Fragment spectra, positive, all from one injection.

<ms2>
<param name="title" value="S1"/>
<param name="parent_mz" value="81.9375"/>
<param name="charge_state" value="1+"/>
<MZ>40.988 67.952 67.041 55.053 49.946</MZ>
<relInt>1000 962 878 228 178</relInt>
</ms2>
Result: Unassigned. Observed at 81.6 min.

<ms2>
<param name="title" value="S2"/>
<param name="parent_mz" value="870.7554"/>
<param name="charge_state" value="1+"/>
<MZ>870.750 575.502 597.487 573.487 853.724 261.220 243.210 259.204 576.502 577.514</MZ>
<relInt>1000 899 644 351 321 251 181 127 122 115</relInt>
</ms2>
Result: Level 3: TG 52:5 | C55H96O6 | [M+NH4]+. Observed at 78.3 min.
Assigned peaks: 243.210 = C18H27+; 261.220 = C18H29O+; 573.487 = C37H65O4+; 575.502 = C37H67O4+; 597.487 = C39H65O4+; 853.724 = C55H97O6+; 870.750 = C55H100NO6+ precursor

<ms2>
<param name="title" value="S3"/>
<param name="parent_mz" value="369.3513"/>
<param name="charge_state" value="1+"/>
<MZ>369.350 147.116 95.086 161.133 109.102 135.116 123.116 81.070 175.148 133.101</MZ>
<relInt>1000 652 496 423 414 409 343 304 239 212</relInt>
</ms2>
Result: The ion is C27H45+. Class: Steroids and steroid derivatives. Observed at 82.5 min.
Assigned peaks: 81.070 = C6H9+; 95.086 = C7H11+; 109.102 = C8H13+; 123.116 = C9H15+; 133.101 = C10H13+; 135.116 = C10H15+; 147.116 = C11H15+; 161.133 = C12H17+; 175.148 = C13H19+; 369.350 = C27H45+ precursor

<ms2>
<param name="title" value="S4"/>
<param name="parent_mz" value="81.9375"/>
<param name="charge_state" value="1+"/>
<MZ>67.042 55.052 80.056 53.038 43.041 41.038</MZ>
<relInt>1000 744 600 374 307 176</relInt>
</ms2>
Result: Not annotated. Observed at 80.5 min.

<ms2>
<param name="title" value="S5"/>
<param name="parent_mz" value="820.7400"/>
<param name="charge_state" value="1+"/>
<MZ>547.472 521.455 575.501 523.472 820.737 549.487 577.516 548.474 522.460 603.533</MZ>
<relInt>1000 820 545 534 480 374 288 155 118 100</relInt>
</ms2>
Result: Level 3: TG 48:2 | C51H94O6 | [M+NH4]+. Only the total of carbons and double bonds is known. Observed at 77.6 min.
Assigned peaks: 521.455 = C33H61O4+; 523.472 = C33H63O4+; 547.472 = C35H63O4+; 549.487 = C35H65O4+; 575.501 = C37H67O4+; 577.516 = C37H69O4+; 603.533 = C39H71O4+; 820.737 = C51H98NO6+ precursor

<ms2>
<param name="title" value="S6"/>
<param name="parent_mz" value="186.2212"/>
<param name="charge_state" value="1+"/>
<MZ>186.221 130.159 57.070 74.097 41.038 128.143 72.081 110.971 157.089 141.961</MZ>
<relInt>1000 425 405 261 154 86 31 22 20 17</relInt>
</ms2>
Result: The ion is C12H28N+. Observed at 78.1 min.
Assigned peaks: 41.038 = C3H5+; 57.070 = C4H9+; 72.081 = C4H10N+; 74.097 = C4H12N+; 128.143 = C8H18N+; 130.159 = C8H20N+; 186.221 = C12H28N+ precursor

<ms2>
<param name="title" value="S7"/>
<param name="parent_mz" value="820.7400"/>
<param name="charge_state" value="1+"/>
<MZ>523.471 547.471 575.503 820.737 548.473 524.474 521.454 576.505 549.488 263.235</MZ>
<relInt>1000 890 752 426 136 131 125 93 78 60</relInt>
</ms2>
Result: [M+NH4]+ of TG 48:2, C51H94O6 (rule-based lipid annotation). Observed at 78.1 min.
Assigned peaks: 521.454 = C33H61O4+; 523.471 = C33H63O4+; 547.471 = C35H63O4+; 549.488 = C35H65O4+; 575.503 = C37H67O4+; 820.737 = C51H98NO6+ precursor

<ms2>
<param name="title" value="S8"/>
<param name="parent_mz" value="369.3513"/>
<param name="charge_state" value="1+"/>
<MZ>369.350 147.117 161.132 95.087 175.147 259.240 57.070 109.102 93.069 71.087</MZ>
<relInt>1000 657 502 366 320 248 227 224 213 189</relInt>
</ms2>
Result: The ion is C27H45+. Class: Steroids and steroid derivatives. Observed at 80.2 min.
Assigned peaks: 57.070 = C4H9+; 93.069 = C7H9+; 109.102 = C8H13+; 147.117 = C11H15+; 161.132 = C12H17+; 175.147 = C13H19+; 259.240 = C19H31+; 369.350 = C27H45+ precursor

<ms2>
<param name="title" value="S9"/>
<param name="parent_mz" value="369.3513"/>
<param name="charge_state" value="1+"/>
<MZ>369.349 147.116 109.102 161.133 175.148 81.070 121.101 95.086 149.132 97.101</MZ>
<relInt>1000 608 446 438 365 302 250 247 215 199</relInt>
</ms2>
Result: The ion is C27H45+. Class: Steroids and steroid derivatives. Observed at 81.3 min.
Assigned peaks: 81.070 = C6H9+; 95.086 = C7H11+; 97.101 = C7H13+; 109.102 = C8H13+; 121.101 = C9H13+; 147.116 = C11H15+; 149.132 = C11H17+; 161.133 = C12H17+; 175.148 = C13H19+; 369.349 = C27H45+ precursor

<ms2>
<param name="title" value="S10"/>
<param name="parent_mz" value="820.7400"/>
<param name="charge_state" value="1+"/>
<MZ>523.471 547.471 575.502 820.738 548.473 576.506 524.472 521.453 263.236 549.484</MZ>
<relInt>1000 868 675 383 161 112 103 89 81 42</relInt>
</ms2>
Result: Lipid: TG 48:2 (C51H94O6, [M+NH4]+). Observed at 78.2 min.
Assigned peaks: 263.236 = C18H31O+; 521.453 = C33H61O4+; 523.471 = C33H63O4+; 547.471 = C35H63O4+; 575.502 = C37H67O4+; 820.738 = C51H98NO6+ precursor

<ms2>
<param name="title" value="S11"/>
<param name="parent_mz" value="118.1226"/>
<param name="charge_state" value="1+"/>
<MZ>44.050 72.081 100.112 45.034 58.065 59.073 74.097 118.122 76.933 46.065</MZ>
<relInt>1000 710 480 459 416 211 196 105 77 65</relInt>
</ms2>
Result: [M+H]+ of N,N-Diethylethanolamine (C6H15NO); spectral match. CCN(CC)CCO. Observed at 77.8 min.
Assigned peaks: 44.050 = C2H6N+; 45.034 = C2H5O+; 46.065 = C2H8N+; 58.065 = C3H8N+; 72.081 = C4H10N+; 74.097 = C4H12N+; 100.112 = C6H14N+; 118.122 = C6H16NO+ precursor

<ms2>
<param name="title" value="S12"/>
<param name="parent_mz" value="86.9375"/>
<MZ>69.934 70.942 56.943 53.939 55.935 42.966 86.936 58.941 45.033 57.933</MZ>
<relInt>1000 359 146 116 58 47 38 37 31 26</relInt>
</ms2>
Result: No annotation. Observed at 79.9 min.

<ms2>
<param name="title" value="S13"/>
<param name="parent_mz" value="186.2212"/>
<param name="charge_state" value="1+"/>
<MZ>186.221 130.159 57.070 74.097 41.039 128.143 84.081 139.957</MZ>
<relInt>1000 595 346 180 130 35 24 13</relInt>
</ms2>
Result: The ion is C12H28N+. Class: Organonitrogen compounds. Observed at 78.1 min.
Assigned peaks: 41.039 = C3H5+; 57.070 = C4H9+; 74.097 = C4H12N+; 128.143 = C8H18N+; 130.159 = C8H20N+; 186.221 = C12H28N+ precursor

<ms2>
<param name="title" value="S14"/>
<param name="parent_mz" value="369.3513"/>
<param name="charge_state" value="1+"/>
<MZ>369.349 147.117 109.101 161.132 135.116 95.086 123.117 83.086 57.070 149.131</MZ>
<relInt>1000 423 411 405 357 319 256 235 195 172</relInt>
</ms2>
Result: The ion is C27H45+. Class: Steroids and steroid derivatives. Observed at 82.0 min.
Assigned peaks: 57.070 = C4H9+; 83.086 = C6H11+; 95.086 = C7H11+; 109.101 = C8H13+; 123.117 = C9H15+; 135.116 = C10H15+; 147.117 = C11H15+; 149.131 = C11H17+; 161.132 = C12H17+; 369.349 = C27H45+ precursor

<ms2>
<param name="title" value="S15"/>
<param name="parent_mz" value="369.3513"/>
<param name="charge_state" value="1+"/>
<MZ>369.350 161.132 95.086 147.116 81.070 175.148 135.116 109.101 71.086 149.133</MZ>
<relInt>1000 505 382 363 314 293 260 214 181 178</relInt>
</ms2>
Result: The ion is C27H45+. Class: Steroids and steroid derivatives. Observed at 77.9 min.
Assigned peaks: 71.086 = C5H11+; 81.070 = C6H9+; 95.086 = C7H11+; 109.101 = C8H13+; 135.116 = C10H15+; 147.116 = C11H15+; 149.133 = C11H17+; 161.132 = C12H17+; 175.148 = C13H19+; 369.350 = C27H45+ precursor

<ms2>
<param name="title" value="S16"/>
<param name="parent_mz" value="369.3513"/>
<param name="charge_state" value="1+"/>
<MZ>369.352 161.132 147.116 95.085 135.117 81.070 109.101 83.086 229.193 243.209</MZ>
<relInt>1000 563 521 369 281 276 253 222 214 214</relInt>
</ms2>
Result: The ion is C27H45+. Class: Steroids and steroid derivatives. Observed at 82.6 min.
Assigned peaks: 81.070 = C6H9+; 83.086 = C6H11+; 95.085 = C7H11+; 109.101 = C8H13+; 135.117 = C10H15+; 147.116 = C11H15+; 161.132 = C12H17+; 243.209 = C18H27+; 369.352 = C27H45+ precursor

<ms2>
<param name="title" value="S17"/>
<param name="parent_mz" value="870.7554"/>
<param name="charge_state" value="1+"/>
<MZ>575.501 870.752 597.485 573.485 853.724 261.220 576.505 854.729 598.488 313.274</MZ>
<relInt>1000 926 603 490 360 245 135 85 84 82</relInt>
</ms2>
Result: [M+NH4]+ of TG 52:5, C55H96O6 (rule-based lipid annotation). Observed at 77.7 min.
Assigned peaks: 261.220 = C18H29O+; 313.274 = C19H37O3+; 573.485 = C37H65O4+; 575.501 = C37H67O4+; 597.485 = C39H65O4+; 853.724 = C55H97O6+; 870.752 = C55H100NO6+ precursor

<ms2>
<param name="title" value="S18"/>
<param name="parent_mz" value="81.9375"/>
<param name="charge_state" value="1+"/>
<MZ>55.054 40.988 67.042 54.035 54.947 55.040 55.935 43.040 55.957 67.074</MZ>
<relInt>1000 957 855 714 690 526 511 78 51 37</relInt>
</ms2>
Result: No confident match or formula. Observed at 80.4 min.

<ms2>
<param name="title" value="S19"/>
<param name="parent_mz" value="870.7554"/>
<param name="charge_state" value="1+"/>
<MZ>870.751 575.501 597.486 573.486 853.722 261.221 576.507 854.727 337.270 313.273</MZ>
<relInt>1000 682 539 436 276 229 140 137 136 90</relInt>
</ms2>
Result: [M+NH4]+ of TG 52:5, C55H96O6 (rule-based lipid annotation). Observed at 78.3 min.
Assigned peaks: 261.221 = C18H29O+; 313.273 = C19H37O3+; 573.486 = C37H65O4+; 575.501 = C37H67O4+; 597.486 = C39H65O4+; 853.722 = C55H97O6+; 870.751 = C55H100NO6+ precursor

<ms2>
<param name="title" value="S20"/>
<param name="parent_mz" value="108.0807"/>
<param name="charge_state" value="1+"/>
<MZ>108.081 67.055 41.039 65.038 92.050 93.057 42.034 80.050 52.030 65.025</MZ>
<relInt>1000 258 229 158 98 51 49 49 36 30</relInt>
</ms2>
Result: Putatively 2,6-Dimethylpyridine (C7H9N, [M+H]+): c1(C)cccc(C)n1. (Organoheterocyclic compounds > Pyridines and derivatives). Observed at 77.7 min.
Assigned peaks: 41.039 = C3H5+; 42.034 = C2H4N+; 65.038 = C5H5+; 67.055 = C5H7+; 92.050 = C6H6N+; 93.057 = C6H7N+•; 108.081 = C7H10N+ precursor

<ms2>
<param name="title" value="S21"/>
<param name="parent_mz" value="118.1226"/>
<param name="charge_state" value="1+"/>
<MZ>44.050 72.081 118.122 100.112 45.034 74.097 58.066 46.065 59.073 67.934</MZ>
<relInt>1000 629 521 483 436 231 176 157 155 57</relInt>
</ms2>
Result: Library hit: N,N-Diethylethanolamine; C6H15NO; [M+H]+; CCN(CC)CCO. Observed at 77.8 min.
Assigned peaks: 44.050 = C2H6N+; 45.034 = C2H5O+; 46.065 = C2H8N+; 58.066 = C3H8N+; 72.081 = C4H10N+; 74.097 = C4H12N+; 100.112 = C6H14N+; 118.122 = C6H16NO+ precursor

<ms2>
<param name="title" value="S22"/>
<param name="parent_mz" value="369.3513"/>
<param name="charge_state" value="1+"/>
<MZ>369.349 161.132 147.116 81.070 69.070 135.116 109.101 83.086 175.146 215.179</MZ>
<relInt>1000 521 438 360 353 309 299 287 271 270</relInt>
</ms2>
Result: The ion is C27H45+. Class: Steroids and steroid derivatives. Observed at 81.9 min.
Assigned peaks: 69.070 = C5H9+; 81.070 = C6H9+; 83.086 = C6H11+; 109.101 = C8H13+; 135.116 = C10H15+; 147.116 = C11H15+; 161.132 = C12H17+; 215.179 = C16H23+; 369.349 = C27H45+ precursor

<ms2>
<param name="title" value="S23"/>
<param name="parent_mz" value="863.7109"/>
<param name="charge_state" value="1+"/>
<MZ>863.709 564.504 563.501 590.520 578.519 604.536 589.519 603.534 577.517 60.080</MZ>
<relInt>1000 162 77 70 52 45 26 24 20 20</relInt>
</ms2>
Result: Unassigned. Observed at 78.3 min.

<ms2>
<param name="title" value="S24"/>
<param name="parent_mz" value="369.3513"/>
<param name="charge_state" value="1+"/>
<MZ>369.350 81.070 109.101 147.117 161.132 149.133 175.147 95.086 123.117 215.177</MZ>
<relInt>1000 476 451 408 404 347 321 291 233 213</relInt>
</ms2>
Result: The ion is C27H45+. Class: Steroids and steroid derivatives. Observed at 78.0 min.
Assigned peaks: 81.070 = C6H9+; 95.086 = C7H11+; 109.101 = C8H13+; 123.117 = C9H15+; 147.117 = C11H15+; 149.133 = C11H17+; 161.132 = C12H17+; 175.147 = C13H19+; 369.350 = C27H45+ precursor

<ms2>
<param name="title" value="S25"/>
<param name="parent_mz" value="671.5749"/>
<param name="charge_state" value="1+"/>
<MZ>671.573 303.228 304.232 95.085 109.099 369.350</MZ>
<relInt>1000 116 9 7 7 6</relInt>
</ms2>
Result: Ion C45H76NaO2+, likely [M+Na]+ of C45H76O2; structure open. Class: Steroids and steroid derivatives. Observed at 78.3 min.
Assigned peaks: 95.085 = C7H11+; 303.228 = C18H32NaO2+; 671.573 = C45H76NaO2+ precursor

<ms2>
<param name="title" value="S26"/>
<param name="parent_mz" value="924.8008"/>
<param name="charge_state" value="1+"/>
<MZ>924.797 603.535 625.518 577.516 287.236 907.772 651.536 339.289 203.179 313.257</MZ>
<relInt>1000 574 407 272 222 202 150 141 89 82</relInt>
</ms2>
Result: Level 3: TG 56:6 | C59H102O6 | [M+NH4]+. Sum composition; the individual chains are not resolved. Observed at 77.5 min.
Assigned peaks: 203.179 = C15H23+; 287.236 = C20H31O+; 339.289 = C21H39O3+; 577.516 = C37H69O4+; 603.535 = C39H71O4+; 625.518 = C41H69O4+; 651.536 = C43H71O4+; 907.772 = C59H103O6+; 924.797 = C59H106NO6+ precursor

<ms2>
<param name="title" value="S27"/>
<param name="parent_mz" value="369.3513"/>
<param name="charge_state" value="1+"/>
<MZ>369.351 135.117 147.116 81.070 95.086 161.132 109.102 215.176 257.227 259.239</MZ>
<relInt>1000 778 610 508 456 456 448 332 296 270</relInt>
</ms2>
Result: The ion is C27H45+. Class: Steroids and steroid derivatives. Observed at 78.5 min.
Assigned peaks: 81.070 = C6H9+; 95.086 = C7H11+; 135.117 = C10H15+; 147.116 = C11H15+; 161.132 = C12H17+; 257.227 = C19H29+; 369.351 = C27H45+ precursor

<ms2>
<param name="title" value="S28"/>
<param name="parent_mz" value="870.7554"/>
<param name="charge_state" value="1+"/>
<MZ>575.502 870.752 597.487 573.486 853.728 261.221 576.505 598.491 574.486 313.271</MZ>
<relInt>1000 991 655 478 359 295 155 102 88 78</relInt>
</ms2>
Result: [M+NH4]+ of TG 52:5, C55H96O6 (rule-based lipid annotation). Observed at 77.7 min.
Assigned peaks: 261.221 = C18H29O+; 573.486 = C37H65O4+; 575.502 = C37H67O4+; 597.487 = C39H65O4+; 853.728 = C55H97O6+; 870.752 = C55H100NO6+ precursor

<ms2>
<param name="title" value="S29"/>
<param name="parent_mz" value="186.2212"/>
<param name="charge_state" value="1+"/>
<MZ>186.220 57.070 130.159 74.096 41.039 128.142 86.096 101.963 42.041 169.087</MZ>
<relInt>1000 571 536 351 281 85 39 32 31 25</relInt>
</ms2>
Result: The ion is C12H28N+. Class: Organonitrogen compounds. Observed at 77.5 min.
Assigned peaks: 41.039 = C3H5+; 57.070 = C4H9+; 74.096 = C4H12N+; 86.096 = C5H12N+; 130.159 = C8H20N+; 186.220 = C12H28N+ precursor

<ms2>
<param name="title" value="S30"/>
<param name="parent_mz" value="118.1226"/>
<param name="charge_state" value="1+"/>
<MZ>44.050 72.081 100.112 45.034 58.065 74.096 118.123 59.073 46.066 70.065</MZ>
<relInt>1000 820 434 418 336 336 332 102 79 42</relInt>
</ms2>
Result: Putatively N,N-Diethylethanolamine (C6H15NO, [M+H]+): CCN(CC)CCO. Observed at 77.3 min.
Assigned peaks: 44.050 = C2H6N+; 45.034 = C2H5O+; 46.066 = C2H8N+; 58.065 = C3H8N+; 70.065 = C4H8N+; 72.081 = C4H10N+; 74.096 = C4H12N+; 100.112 = C6H14N+; 118.123 = C6H16NO+ precursor

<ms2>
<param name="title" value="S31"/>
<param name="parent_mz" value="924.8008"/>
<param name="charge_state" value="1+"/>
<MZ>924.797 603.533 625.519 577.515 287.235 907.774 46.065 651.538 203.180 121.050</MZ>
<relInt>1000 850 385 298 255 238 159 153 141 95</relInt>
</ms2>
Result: The ion is C59H106NO6+. Observed at 78.1 min.
Assigned peaks: 121.050 = C4H9O4+; 203.180 = C15H23+; 603.533 = C39H71O4+; 625.519 = C41H69O4+; 907.774 = C59H103O6+; 924.797 = C59H106NO6+ precursor

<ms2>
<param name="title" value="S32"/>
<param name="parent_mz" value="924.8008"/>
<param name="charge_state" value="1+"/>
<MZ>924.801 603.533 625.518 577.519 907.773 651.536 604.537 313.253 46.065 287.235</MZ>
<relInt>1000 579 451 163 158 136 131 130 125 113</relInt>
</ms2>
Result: The ion is C59H106NO6+. Class: Glycerolipids. Observed at 78.2 min.
Assigned peaks: 287.235 = C20H31O+; 313.253 = C22H33O+; 577.519 = C37H69O4+; 603.533 = C39H71O4+; 625.518 = C41H69O4+; 651.536 = C43H71O4+; 907.773 = C59H103O6+; 924.801 = C59H106NO6+ precursor

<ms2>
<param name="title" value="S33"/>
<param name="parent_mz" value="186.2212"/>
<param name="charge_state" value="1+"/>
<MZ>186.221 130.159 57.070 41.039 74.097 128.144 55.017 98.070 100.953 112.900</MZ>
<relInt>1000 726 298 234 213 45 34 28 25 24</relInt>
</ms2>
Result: The ion is C12H28N+. Class: Organonitrogen compounds. Observed at 77.6 min.
Assigned peaks: 41.039 = C3H5+; 57.070 = C4H9+; 74.097 = C4H12N+; 130.159 = C8H20N+; 186.221 = C12H28N+ precursor

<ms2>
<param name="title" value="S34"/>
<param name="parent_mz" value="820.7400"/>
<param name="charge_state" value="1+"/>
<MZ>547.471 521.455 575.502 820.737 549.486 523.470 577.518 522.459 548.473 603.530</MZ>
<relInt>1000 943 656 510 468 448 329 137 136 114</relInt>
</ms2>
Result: Lipid: TG 48:2 (C51H94O6, [M+NH4]+). Observed at 77.6 min.
Assigned peaks: 521.455 = C33H61O4+; 523.470 = C33H63O4+; 547.471 = C35H63O4+; 549.486 = C35H65O4+; 575.502 = C37H67O4+; 577.518 = C37H69O4+; 820.737 = C51H98NO6+ precursor

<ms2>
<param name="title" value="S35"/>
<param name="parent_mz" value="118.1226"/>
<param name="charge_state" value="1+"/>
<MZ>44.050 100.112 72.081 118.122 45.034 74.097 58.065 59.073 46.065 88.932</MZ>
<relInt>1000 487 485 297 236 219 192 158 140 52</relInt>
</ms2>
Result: [M+H]+ of N,N-Diethylethanolamine (C6H15NO); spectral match. CCN(CC)CCO. Compound class: Organonitrogen compounds. Observed at 78.4 min.
Assigned peaks: 44.050 = C2H6N+; 45.034 = C2H5O+; 46.065 = C2H8N+; 58.065 = C3H8N+; 72.081 = C4H10N+; 74.097 = C4H12N+; 100.112 = C6H14N+; 118.122 = C6H16NO+ precursor

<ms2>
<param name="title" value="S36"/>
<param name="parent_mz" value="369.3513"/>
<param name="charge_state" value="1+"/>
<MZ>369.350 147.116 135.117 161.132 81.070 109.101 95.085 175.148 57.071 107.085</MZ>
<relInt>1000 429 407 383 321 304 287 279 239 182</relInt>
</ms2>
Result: The ion is C27H45+. Class: Steroids and steroid derivatives. Observed at 78.5 min.
Assigned peaks: 57.071 = C4H9+; 81.070 = C6H9+; 95.085 = C7H11+; 107.085 = C8H11+; 109.101 = C8H13+; 135.117 = C10H15+; 147.116 = C11H15+; 161.132 = C12H17+; 175.148 = C13H19+; 369.350 = C27H45+ precursor

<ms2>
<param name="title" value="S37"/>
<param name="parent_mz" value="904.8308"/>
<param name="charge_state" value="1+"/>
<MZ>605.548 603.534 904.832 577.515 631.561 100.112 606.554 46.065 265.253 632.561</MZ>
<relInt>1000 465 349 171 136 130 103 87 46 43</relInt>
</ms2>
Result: The ion is C57H110NO6+. Class: Glycerolipids. Observed at 77.9 min.
Assigned peaks: 265.253 = C18H33O+; 577.515 = C37H69O4+; 603.534 = C39H71O4+; 605.548 = C39H73O4+; 904.832 = C57H110NO6+ precursor

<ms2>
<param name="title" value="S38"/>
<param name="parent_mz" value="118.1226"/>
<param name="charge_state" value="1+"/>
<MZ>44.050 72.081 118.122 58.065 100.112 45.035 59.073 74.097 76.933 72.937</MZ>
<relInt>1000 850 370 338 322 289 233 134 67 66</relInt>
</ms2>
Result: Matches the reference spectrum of N,N-Diethylethanolamine. Formula C6H15NO, ion [M+H]+, structure CCN(CC)CCO. Compound class: Organic nitrogen compounds > Organonitrogen compounds. Observed at 78.4 min.
Assigned peaks: 44.050 = C2H6N+; 58.065 = C3H8N+; 72.081 = C4H10N+; 74.097 = C4H12N+; 100.112 = C6H14N+; 118.122 = C6H16NO+ precursor

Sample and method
Species: Homo sapiens
Mass spectrometer: 6545 Q-TOF LC/MS
Study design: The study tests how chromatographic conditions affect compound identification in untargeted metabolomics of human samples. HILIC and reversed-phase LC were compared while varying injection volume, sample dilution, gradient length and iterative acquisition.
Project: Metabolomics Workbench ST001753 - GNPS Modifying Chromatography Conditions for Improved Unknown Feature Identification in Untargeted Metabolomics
